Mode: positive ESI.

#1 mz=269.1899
67.055:8(C5H7+)  69.070:5(C5H9+)  81.070:13(C6H9+)  85.065:58(C5H9O+)  95.086:10(C7H11+)  107.086:5(C8H11+)  109.101:100(C8H13+)  110.105:7  121.101:5  133.101:5
141.127:7(C9H17O+)  143.086:5(C11H11+)  155.107:23  157.101:6(C12H13+)  159.117:7  169.101:51(C13H13+)  170.104:7  183.117:8(C14H15+ (loss of C5H10O))  185.133:5(C14H17+ (loss of C5H8O))  189.127:16(C13H17O+ (loss of C6H8))
209.132:17(C16H17+ (loss of C3H8O))  211.148:28(C16H19+ (loss of C3H6O))  212.151:5  225.163:7(C17H21+ (loss of C2H4O))  227.180:5(C17H23+ (loss of C2H2O))  243.210:7  251.178:7  269.190:9(precursor)
Call: Ion formula C19H25O+; adduct and structure open. Estimated probability 0.98. Elutes at 8.9 min.

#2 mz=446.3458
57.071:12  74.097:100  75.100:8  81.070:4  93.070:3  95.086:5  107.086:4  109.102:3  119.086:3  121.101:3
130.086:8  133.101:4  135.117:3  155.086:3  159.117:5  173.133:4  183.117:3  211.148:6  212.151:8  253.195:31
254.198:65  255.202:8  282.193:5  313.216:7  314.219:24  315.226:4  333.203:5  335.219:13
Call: Not annotated. Elutes at 9.0 min.

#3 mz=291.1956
55.055:18(C4H7+)  67.055:22(C5H7+)  69.070:22(C5H9+)  71.086:16  79.055:17(C6H7+)  81.070:31(C6H9+)  83.086:11(C6H11+)  91.055:14(C7H7+)  93.070:23(C7H9+)  95.050:38(C6H7O+)
95.086:47(C7H11+)  99.081:12  105.070:13(C8H9+)  107.049:11(C7H7O+)  107.086:24(C8H11+)  109.102:29(C8H13+)  119.086:17(C9H11+)  121.101:23  123.081:13(C8H11O+)  123.117:13
133.101:15  135.081:12(C9H11O+)  149.096:13(C10H13O+)  151.112:67(C10H15O+)  159.117:12  163.112:12(C11H15O+)  177.127:12(C12H17O+)  291.194:100(precursor)
Call: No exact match. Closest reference: FA 18:3;O2 ([M+H-H2O]+ 293.2111), shifted by -2.0157 (-H2). That gives C18H27O3+. Treat the relationship as a lead only. Elutes at 8.9 min.

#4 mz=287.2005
81.070:11(C6H9+)  85.065:18(C5H9O+)  93.070:5(C7H9+)  95.086:9(C7H11+)  105.070:5(C8H9+)  107.086:7(C8H11+)  109.102:12(C8H13+)  119.086:5(C9H11+)  121.101:7  133.101:6
145.101:7  147.081:5(C10H11O+)  147.117:5  149.096:5(C10H13O+)  159.117:6  163.075:13(C10H11O2+)  169.101:5(C13H13+)  171.081:9(C12H11O+)  185.132:5(C14H17+)  189.091:5(C12H13O2+ (loss of C7H14))
205.122:6(C13H17O2+ (loss of C6H10))  209.133:6(C16H17+ (loss of C3H10O2))  211.148:4(C16H19+ (loss of C3H8O2))  213.128:6(C15H17O+ (loss of C4H10O))  227.143:8(C16H19O+ (loss of C3H8O))  245.154:14(C16H21O2+ (loss of C3H6))  269.190:7(C19H25O+ (loss of H2O))  287.201:100(precursor)
Call: Ion formula C19H27O2+; adduct and structure open. Estimated probability 1.00. Elutes at 8.9 min.

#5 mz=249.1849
55.019:5(C3H3O+)  55.055:6(C4H7+)  67.055:4(C5H7+)  69.071:11(C5H9+)  81.070:7(C6H9+)  83.086:6(C6H11+)  93.070:6(C7H9+)  95.086:10(C7H11+)  97.102:5(C7H13+)  105.070:5(C8H9+)
107.086:10(C8H11+)  109.101:9(C8H13+)  119.086:10(C9H11+)  121.101:8  125.096:7(C8H13O+)  133.101:10  135.117:5  139.075:5(C8H11O2+)  147.117:14  153.091:8(C9H13O2+ (loss of C7H12))
165.091:7(C10H13O2+ (loss of C6H12))  167.107:5(C10H15O2+ (loss of C6H10))  179.107:5(C11H15O2+ (loss of C5H10))  189.164:9(C14H21+ (loss of C2H4O2))  193.122:6(C12H17O2+ (loss of C4H8))  203.179:13(C15H23+ (loss of CH2O2))  231.174:7(C16H23O+ (loss of H2O))  249.185:100(precursor)
Call: Ion formula C16H25O2+; adduct and structure open. Estimated probability 1.00. Elutes at 8.9 min.

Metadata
Source given for the study: environmental samples
Instrument: Q Exactive HF
Preparation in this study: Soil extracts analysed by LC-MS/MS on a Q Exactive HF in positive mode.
Material: forest soil
Method: positive mode LC-MS/MS, Q Exactive HF
Setting: forest
Study: Tuebingen Forest Soil Meta-Metabolome
